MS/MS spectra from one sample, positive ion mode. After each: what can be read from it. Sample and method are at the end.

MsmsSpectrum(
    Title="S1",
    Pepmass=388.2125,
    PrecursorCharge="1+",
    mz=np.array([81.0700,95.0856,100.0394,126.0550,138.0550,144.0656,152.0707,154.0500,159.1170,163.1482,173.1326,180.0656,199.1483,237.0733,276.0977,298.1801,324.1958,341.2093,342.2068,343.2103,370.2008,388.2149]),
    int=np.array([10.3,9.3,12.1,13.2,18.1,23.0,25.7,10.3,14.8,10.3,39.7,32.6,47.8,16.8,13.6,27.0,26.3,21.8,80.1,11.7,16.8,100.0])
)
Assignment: No confident match or formula. RT = 5.5 min

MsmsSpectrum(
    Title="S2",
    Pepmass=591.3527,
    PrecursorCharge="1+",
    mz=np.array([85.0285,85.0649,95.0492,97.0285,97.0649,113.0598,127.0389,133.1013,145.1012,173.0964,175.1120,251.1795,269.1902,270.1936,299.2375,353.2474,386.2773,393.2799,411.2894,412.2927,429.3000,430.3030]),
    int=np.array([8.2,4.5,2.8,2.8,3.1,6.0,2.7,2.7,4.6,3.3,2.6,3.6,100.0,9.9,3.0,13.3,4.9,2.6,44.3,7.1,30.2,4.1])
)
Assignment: C33H51O9+; most likely C33H50O9 as [M+H]+. No structure assigned. Class: Steroids and steroid derivatives. (p = 0.98). RT = 5.3 min

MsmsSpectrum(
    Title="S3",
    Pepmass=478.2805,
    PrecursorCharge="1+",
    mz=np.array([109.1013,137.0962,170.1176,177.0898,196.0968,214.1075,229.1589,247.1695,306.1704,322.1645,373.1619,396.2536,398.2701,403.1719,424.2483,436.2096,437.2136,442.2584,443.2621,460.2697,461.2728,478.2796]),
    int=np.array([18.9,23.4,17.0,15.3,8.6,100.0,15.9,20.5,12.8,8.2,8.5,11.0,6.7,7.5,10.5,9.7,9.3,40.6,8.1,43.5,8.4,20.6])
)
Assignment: Composition C26H40NO7+; not identified further. (p = 0.99). RT = 5.3 min

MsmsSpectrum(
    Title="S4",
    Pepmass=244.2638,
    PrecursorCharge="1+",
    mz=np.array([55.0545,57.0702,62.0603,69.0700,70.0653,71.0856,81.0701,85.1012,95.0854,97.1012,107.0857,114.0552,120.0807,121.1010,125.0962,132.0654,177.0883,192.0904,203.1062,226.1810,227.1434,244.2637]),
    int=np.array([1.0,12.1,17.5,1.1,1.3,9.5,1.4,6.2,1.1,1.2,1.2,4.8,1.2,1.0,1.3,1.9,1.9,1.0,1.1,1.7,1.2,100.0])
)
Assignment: Fragments: 85.1012 C6H13+, 81.0701 C6H9+, 71.0856 C5H11+, 70.0653 C4H8N+, 62.0603 C2H8NO+, 57.0702 C4H9+. C15H34NO+; most likely C15H33NO as [M+H]+. No structure assigned. (p = 0.93). RT = 5.4 min.
Candidates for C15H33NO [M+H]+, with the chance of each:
- 2-(tridecan-2-ylamino)ethanol, CCCCCCCCCCCC(C)NCCO: 0.22
- none of these: 0.78

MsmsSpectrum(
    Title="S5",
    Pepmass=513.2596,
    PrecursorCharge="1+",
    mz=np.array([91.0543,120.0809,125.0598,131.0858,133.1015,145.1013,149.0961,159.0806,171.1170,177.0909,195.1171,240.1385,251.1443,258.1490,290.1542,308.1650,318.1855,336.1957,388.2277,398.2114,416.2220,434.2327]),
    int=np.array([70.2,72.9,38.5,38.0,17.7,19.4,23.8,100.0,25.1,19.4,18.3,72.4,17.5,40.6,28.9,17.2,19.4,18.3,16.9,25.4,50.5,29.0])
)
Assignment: Level 3: C28H33NO7 | [M+NH4]+ | Cytochalasine or isomer | CC1CC=CC2C3OC3(C)C(C)C3C(Cc4ccccc4)NC(=O)C23OC(=O)OC=CC(C)(O)C1=O. RT = 5.4 min

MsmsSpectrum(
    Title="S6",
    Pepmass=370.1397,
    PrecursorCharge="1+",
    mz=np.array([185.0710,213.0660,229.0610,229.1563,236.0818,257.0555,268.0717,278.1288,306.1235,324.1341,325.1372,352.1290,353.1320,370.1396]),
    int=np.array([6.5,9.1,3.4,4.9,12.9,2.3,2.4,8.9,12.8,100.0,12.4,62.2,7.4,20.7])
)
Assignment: C19H20N3O5+; most likely C19H19N3O5 as [M+H]+. No structure assigned. (p = 1.00). RT = 5.2 min

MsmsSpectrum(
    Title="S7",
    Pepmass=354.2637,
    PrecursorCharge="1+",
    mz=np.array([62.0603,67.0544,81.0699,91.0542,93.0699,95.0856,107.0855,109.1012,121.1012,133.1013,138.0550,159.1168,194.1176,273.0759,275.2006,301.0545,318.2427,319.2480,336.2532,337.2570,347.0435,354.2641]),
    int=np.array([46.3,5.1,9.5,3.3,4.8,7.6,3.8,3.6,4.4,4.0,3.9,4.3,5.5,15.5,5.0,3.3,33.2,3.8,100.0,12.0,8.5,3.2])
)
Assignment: C20H36NO4+; most likely C20H35NO4 as [M+H]+. No structure assigned. (p = 0.80). RT = 5.4 min

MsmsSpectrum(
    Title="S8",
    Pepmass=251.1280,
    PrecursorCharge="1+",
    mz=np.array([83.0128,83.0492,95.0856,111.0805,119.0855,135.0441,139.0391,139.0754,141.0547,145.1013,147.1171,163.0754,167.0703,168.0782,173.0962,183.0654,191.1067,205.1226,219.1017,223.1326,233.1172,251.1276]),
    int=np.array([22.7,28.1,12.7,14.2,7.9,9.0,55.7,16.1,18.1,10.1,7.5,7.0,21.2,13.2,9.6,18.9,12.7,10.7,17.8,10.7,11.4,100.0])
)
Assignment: C14H19O4+; most likely C14H18O4 as [M+H]+. No structure assigned. Class: Pyrans. (p = 0.88). RT = 5.5 min.
Candidates, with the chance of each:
- CC=C(C)C1OC1(C)c1cc(OC)c(C)c(=O)o1 as [M+H]+ (in silico): 0.09
- COc1cc(C(C)(O)C=C(C)C(C)O)oc(=O)c1C as [M+H-H2O]+: 0.03
- none of these: 0.88

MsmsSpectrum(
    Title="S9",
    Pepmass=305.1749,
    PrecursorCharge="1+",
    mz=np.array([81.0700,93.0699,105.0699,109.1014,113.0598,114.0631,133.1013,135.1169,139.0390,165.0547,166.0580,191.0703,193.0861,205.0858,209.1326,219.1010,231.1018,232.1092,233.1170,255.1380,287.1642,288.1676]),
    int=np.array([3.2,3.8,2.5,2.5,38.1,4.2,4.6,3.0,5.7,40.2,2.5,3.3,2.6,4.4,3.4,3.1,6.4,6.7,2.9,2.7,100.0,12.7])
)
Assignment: Composition C18H25O4+; not identified further. (p = 1.00). RT = 5.3 min

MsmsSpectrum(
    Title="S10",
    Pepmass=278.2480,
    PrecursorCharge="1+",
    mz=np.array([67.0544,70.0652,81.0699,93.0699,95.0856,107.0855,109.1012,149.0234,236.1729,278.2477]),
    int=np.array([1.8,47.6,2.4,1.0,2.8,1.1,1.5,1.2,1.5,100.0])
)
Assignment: C18H32NO+; most likely C18H31NO as [M+H]+. No structure assigned. (p = 0.73). RT = 5.3 min

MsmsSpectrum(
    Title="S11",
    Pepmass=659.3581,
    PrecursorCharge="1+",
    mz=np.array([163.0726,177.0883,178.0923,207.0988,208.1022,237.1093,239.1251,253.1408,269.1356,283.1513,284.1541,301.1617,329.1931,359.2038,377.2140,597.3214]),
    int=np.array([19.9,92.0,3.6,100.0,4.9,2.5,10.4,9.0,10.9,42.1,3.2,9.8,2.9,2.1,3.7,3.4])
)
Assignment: No annotation. RT = 5.3 min

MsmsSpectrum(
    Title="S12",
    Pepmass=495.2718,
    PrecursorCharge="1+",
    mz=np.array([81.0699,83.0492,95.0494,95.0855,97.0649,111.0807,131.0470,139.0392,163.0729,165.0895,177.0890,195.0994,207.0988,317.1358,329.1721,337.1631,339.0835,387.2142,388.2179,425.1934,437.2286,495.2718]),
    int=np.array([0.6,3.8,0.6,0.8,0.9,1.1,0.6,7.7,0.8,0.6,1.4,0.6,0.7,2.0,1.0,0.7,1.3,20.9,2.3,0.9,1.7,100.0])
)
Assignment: C28H40NaO6+; most likely C28H40O6 as [M+Na]+. No structure assigned. (p = 0.92). RT = 5.2 min

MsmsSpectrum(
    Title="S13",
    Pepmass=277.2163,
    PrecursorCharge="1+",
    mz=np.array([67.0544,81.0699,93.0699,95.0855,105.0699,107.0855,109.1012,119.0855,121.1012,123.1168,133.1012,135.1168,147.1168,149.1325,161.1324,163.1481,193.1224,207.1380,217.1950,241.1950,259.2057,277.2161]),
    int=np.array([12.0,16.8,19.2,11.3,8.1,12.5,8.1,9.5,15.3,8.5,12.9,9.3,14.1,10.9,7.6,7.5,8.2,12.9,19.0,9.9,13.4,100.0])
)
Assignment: Composition C18H29O2+; not identified further. (p = 1.00). RT = 5.4 min

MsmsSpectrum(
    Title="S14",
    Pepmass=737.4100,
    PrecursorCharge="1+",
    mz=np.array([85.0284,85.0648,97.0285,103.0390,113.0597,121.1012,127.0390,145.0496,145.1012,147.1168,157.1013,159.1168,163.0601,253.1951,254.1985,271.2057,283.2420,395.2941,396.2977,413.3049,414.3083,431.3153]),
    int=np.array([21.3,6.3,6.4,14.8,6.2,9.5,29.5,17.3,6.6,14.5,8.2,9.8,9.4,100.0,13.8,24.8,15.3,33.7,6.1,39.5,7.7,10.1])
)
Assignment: Composition C39H61O13+; not identified further. Class: Steroids and steroid derivatives. (p = 0.98). RT = 5.2 min

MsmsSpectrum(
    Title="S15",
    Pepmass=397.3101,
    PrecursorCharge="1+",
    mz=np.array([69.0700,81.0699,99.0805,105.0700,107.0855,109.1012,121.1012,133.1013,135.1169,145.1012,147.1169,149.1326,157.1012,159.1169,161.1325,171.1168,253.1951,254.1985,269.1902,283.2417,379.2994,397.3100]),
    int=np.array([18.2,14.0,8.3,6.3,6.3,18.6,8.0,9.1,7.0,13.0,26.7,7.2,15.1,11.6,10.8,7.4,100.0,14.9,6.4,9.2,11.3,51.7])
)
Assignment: Composition C27H41O2+; not identified further. (p = 1.00). RT = 5.2 min

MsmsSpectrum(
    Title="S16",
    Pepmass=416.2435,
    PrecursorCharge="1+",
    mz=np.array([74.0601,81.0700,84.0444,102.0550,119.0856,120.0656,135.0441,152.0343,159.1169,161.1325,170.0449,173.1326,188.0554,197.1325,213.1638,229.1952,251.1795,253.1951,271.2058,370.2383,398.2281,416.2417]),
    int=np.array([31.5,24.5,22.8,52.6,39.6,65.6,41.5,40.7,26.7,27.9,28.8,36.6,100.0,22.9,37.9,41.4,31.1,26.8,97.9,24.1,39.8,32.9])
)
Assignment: Composition C24H34NO5+; not identified further. (p = 0.99). RT = 5.4 min

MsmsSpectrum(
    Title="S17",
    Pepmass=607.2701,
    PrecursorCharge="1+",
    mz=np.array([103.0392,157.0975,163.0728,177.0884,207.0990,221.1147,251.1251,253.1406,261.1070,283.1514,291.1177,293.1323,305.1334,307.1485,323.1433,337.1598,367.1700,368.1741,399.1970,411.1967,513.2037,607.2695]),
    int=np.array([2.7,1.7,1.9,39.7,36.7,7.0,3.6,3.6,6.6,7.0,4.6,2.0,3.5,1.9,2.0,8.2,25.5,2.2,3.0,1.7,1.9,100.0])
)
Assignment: Unknown. RT = 5.3 min

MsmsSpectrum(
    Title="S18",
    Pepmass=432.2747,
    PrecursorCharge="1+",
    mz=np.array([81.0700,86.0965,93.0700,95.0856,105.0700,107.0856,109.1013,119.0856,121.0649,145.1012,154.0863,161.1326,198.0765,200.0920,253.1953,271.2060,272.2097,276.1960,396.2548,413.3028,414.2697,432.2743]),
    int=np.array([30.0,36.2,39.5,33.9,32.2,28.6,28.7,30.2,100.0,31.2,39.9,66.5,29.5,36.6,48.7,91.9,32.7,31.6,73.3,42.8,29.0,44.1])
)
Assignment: C25H38NO5+; most likely C25H37NO5 as [M+H]+. No structure assigned. (p = 0.91). RT = 5.4 min

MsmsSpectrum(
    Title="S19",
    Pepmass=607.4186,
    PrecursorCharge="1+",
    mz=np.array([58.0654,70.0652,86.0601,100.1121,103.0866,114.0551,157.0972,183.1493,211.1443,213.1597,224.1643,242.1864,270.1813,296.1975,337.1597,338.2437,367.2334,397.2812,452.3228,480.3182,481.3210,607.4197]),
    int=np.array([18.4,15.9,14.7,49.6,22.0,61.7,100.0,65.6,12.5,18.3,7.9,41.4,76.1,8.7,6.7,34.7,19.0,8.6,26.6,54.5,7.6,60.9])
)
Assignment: Main product ions: 270.1813 C13H24N3O3+, 157.0972 C7H13N2O2+. C31H55N6O6+; most likely C31H54N6O6 as [M+H]+. No structure assigned. (p = 0.99). RT = 5.3 min

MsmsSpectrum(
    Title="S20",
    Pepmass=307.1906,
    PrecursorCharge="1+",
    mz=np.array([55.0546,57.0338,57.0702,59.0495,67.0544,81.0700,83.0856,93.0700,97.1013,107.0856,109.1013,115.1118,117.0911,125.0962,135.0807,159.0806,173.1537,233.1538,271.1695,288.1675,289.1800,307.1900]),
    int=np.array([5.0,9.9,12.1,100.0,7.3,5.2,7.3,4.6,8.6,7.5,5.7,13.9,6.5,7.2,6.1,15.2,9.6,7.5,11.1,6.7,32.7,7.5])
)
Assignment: Composition C18H27O4+; not identified further. (p = 1.00). RT = 5.4 min

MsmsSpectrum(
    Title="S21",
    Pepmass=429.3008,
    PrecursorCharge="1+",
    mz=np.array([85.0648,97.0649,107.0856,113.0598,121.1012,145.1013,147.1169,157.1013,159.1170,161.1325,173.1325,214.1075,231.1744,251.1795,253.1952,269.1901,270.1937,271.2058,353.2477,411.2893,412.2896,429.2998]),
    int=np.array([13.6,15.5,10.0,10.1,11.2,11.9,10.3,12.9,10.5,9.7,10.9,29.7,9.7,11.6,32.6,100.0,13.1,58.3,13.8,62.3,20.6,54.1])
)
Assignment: Peaks explained: 411.2893 C27H39O3+, 353.2477 C24H33O2+, 271.2058 C19H27O+, 269.1901 C19H25O+, 253.1952 C19H25+, 97.0649 C6H9O+. Composition C27H41O4+; not identified further. Class: Steroids and steroid derivatives. (p = 1.00). RT = 5.3 min

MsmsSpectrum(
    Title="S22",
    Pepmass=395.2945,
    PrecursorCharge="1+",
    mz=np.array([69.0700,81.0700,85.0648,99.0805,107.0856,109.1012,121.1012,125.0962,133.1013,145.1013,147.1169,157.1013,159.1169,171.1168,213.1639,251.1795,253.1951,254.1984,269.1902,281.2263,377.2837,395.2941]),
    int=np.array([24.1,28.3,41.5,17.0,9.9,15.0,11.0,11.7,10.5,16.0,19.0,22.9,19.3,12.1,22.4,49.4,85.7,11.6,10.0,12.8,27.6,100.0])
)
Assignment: Fragments: 253.1951 C19H25+, 251.1795 C19H23+, 85.0648 C5H9O+. Composition C27H39O2+; not identified further. Class: Steroids and steroid derivatives. (p = 1.00). RT = 5.3 min

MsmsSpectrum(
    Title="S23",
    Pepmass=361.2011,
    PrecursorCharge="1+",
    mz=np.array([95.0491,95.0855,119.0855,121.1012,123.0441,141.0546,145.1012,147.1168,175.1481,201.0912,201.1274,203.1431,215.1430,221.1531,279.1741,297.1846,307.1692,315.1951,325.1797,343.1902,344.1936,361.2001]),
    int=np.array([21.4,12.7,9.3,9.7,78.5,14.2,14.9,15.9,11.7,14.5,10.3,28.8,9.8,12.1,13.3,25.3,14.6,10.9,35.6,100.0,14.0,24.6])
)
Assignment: Fragment formulas: 343.1902 C21H27O4+, 325.1797 C21H25O3+, 203.1431 C14H19O+, 123.0441 C7H7O2+. Composition C21H29O5+; not identified further. (p = 1.00). RT = 5.3 min

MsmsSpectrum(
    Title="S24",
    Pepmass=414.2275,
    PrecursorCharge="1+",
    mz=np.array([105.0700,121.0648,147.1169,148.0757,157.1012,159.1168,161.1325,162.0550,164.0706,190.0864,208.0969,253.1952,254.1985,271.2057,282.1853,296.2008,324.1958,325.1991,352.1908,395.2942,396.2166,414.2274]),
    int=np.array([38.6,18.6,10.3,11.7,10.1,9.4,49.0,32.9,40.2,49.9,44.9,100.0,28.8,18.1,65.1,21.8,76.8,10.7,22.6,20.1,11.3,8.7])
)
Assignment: Composition C24H32NO5+; not identified further. (p = 0.95). RT = 5.2 min

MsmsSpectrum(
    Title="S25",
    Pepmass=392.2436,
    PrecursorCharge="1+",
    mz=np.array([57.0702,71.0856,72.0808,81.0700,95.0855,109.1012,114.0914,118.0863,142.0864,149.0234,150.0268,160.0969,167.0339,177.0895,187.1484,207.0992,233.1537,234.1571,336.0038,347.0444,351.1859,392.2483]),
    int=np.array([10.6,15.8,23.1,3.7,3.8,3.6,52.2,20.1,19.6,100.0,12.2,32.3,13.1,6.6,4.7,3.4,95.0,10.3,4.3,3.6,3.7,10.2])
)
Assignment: C22H34NO5+; most likely C22H33NO5 as [M+H]+. No structure assigned. (p = 0.88). RT = 5.4 min.
Candidates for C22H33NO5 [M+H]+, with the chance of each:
- Berkedrimane A, CC(=O)NC(C(=O)OC1CCC(C)(C)C2CC=C3C(=O)OCC3C12C)C(C)C: 0.24
- none of these: 0.76

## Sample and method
Sample origin: Alternaria
Acquired on: Q Exactive
Preparation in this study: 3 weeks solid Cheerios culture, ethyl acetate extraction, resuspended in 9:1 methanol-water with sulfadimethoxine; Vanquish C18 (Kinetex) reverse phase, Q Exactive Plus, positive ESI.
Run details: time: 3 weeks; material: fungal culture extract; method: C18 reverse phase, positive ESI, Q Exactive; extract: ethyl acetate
Dataset: Chemical and Genetic Fungal Diversity
Tags: LCMS, ALTERNARIA
